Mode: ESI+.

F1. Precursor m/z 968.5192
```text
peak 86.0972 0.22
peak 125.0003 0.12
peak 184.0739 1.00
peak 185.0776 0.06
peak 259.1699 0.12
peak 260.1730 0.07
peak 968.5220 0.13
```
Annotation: Unassigned. tR 6.8 min.

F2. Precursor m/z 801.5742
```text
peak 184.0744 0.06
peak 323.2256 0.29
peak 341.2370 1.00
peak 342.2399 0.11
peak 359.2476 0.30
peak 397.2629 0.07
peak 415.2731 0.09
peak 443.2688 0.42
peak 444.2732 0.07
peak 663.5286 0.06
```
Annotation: Unassigned. tR 6.9 min.

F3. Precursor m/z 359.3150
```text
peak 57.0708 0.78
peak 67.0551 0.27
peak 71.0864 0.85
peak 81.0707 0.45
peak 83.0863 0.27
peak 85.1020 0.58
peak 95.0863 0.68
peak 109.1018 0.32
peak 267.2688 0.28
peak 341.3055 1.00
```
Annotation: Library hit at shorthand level: MG 18:0 | C21H42O4 | [M+H]+. Class: monoacylglycerol. tR 6.9 min.
Peaks:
  57.0708 = C4H9+
  67.0551 = C5H7+
  71.0864 = C5H11+
  81.0707 = C6H9+
  83.0863 = C6H11+
  85.1020 = C6H13+
  95.0863 = C7H11+
  109.1018 = C8H13+
  267.2688 = C18H35O+ loss of C3H8O3
  341.3055 = C21H41O3+ loss of H2O

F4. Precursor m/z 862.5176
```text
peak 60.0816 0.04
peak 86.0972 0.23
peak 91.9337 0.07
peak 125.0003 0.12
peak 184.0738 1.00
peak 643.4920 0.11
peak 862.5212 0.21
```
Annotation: Unknown. tR 6.9 min.

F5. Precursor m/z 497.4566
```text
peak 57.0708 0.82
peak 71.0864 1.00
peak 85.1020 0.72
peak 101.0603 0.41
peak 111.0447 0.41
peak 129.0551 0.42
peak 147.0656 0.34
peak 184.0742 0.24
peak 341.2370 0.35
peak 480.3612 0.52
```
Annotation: Ion formula C31H61O4+; adduct and structure open. Likely class: Fatty Acyls. tR 6.9 min.
Peaks:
  57.0708 = C4H9+
  71.0864 = C5H11+
  85.1020 = C6H13+
  101.0603 = C5H9O2+
  111.0447 = C6H7O2+
  129.0551 = C6H9O3+
  147.0656 = C6H11O4+

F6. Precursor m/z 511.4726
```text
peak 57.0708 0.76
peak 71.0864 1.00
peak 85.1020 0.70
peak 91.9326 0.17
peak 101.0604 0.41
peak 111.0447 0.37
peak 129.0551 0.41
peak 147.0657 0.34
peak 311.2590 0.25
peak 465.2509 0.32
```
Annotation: Ion formula C32H63O4+; adduct and structure open. Likely class: Fatty Acyls. tR 6.9 min.
Peaks:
  57.0708 = C4H9+
  71.0864 = C5H11+
  85.1020 = C6H13+
  101.0604 = C5H9O2+
  111.0447 = C6H7O2+
  129.0551 = C6H9O3+
  147.0657 = C6H11O4+
  311.2590 = C19H35O3+

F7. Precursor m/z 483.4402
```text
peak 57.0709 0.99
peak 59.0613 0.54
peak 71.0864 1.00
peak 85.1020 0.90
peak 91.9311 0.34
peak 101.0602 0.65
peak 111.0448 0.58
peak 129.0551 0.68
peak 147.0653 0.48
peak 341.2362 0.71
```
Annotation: Ion C30H59O4+, likely [M+H]+ of C30H58O4; structure open. Likely class: Fatty Acyls. tR 6.9 min.
Peaks:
  57.0709 = C4H9+
  71.0864 = C5H11+
  85.1020 = C6H13+
  101.0602 = C5H9O2+
  111.0448 = C6H7O2+
  129.0551 = C6H9O3+
  147.0653 = C6H11O4+
Possible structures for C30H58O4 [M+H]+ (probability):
  bis(10-methylundecyl) hexanedioate, CC(C)CCCCCCCCCOC(=O)CCCCC(=O)OCCCCCCCCCC(C)C 0.17
  didodecyl hexanedioate, CCCCCCCCCCCCOC(=O)CCCCC(=O)OCCCCCCCCCCCC 0.15
  bis(2-ethyldecyl) hexanedioate, CCCCCCCCC(CC)COC(=O)CCCCC(=O)OCC(CC)CCCCCCCC 0.05
  bis(2-butyloctyl) hexanedioate, CCCCCCC(CCCC)COC(=O)CCCCC(=O)OCC(CCCC)CCCCCC 0.04
  none of these 0.59

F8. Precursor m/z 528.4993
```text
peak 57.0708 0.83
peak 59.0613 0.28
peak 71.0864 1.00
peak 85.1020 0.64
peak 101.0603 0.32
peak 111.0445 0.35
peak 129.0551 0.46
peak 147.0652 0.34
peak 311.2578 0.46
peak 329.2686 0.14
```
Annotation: Ion formula C32H66NO4+; adduct and structure open. Likely class: Fatty Acyls. tR 6.9 min.
Peaks:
  57.0708 = C4H9+
  71.0864 = C5H11+
  85.1020 = C6H13+
  101.0603 = C5H9O2+
  111.0445 = C6H7O2+
  129.0551 = C6H9O3+
  147.0652 = C6H11O4+
  329.2686 = C19H37O4+

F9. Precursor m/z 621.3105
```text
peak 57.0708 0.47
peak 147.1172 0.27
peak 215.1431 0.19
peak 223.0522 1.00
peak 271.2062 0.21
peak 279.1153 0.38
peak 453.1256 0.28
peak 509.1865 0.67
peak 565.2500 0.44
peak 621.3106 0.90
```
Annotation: Ion C33H51O7P2+, likely [M+H]+ of C33H50O7P2; structure open. Likely class: Benzene and substituted derivatives. tR 6.9 min.
Peaks:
  57.0708 = C4H9+
  147.1172 = C11H15+
  215.1431 = C15H19O+
  271.2062 = C19H27O+
  453.1256 = C21H27O7P2+
  509.1865 = C25H35O7P2+
  565.2500 = C29H43O7P2+ loss of C4H8
  621.3106 = precursor
Possible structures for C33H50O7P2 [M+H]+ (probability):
  CC(C)(C)c1ccc(OP2OCC3(CO2)COP(=O)(Oc2ccc(C(C)(C)C)cc2C(C)(C)C)OC3)c(C(C)(C)C)c1 0.30
  CC(C)(C)c1ccc(OP2(=O)OCC3(CO2)COP(=O)(c2ccc(C(C)(C)C)cc2C(C)(C)C)OC3)c(C(C)(C)C)c1 (in silico) 0.03
  none of these 0.67

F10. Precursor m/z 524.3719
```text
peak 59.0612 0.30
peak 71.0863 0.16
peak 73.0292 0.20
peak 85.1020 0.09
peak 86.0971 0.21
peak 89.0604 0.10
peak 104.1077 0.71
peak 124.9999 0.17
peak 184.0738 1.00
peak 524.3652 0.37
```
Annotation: Level 3: LPC 18:0 | C26H54NO7P | [M+H]+. tR 7.0 min.
Peaks:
  71.0863 = C5H11+
  73.0292 = C3H5O2+
  85.1020 = C6H13+
  86.0971 = C5H12N+
  104.1077 = C5H14NO+
  124.9999 = C2H6O4P+

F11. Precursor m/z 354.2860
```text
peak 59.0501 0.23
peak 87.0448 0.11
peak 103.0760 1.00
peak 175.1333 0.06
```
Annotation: Ion C17H40NO6+, likely [M+NH4]+ of C17H36O6; structure open. Likely class: Organooxygen compounds. tR 7.0 min.
Peaks:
  59.0501 = C3H7O+
  87.0448 = C4H7O2+
  103.0760 = C5H11O2+
  175.1333 = C9H19O3+
Possible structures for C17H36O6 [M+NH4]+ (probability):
  CCCCOCCOCCOCOCCOCCOCCCC 0.42
  none of these 0.58

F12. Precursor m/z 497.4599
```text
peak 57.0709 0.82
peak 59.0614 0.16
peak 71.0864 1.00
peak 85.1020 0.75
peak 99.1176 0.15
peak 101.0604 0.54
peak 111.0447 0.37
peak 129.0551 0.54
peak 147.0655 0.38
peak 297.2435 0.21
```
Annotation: Ion formula C31H61O4+; adduct and structure open. Likely class: Fatty Acyls. tR 7.0 min.
Peaks:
  57.0709 = C4H9+
  71.0864 = C5H11+
  85.1020 = C6H13+
  99.1176 = C7H15+
  101.0604 = C5H9O2+
  111.0447 = C6H7O2+
  129.0551 = C6H9O3+
  147.0655 = C6H11O4+
  297.2435 = C18H33O3+

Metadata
Source: Homo sapiens
Acquired on: Q-Exactive
Preparation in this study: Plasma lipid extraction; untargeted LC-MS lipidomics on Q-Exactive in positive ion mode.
Material: plasma
Method: positive mode LC-MS, Q-Exactive
Clinical group: early-stage lung cancer
Study: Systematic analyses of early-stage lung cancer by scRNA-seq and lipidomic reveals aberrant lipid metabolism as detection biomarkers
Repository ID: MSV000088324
